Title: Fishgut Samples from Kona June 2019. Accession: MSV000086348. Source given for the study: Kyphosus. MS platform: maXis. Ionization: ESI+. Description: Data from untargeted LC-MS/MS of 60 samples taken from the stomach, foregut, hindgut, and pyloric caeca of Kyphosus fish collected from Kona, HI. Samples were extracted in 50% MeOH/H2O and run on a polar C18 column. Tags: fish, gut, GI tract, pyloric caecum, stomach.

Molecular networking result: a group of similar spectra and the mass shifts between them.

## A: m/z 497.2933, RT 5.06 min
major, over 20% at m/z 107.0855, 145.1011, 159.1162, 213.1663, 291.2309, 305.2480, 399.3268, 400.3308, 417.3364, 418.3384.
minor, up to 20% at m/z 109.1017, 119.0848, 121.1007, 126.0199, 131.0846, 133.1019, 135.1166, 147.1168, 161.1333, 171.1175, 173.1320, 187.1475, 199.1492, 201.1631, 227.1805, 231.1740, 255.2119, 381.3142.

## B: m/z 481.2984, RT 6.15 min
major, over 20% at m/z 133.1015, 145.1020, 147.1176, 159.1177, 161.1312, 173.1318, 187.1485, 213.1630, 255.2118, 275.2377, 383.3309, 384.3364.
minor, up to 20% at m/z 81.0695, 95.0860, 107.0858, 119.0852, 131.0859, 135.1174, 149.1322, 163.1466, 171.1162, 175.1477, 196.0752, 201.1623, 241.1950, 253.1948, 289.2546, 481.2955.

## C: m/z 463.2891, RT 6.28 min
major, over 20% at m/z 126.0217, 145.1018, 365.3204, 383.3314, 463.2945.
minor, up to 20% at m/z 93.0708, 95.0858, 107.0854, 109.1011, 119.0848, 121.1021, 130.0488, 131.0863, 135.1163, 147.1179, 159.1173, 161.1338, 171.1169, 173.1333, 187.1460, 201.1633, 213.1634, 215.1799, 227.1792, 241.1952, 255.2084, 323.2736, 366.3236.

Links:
A = C +H2O2 (34.0042)
A = B +O (15.9949)

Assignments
A: Neutral formula C27H48O8S ([M+H-2H2O]+); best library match CARP toxin, SMILES CC(CCCC(CO)COS(=O)(=O)O)C1CCC2C3C(O)CC4CC(O)CCC4(C)C3CC(O)C12C.
C: Level 3: related to the [M+H-2H2O]+ ion of CARP toxin, CC(CCCC(CO)COS(=O)(=O)O)C1CCC2C3C(O)CC4CC(O)CCC4(C)C3CC(O)C12C, with -H2O2 (-34.0055 Da). That gives C27H43O4S+. Treat the relationship as a lead only.
B: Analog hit: CARP toxin | CC(CCCC(CO)COS(=O)(=O)O)C1CCC2C3C(O)CC4CC(O)CCC4(C)C3CC(O)C12C | [M+H-2H2O]+ | delta -15.9949 | -O. That gives C27H45O5S+. The formula is firmer than the structure.
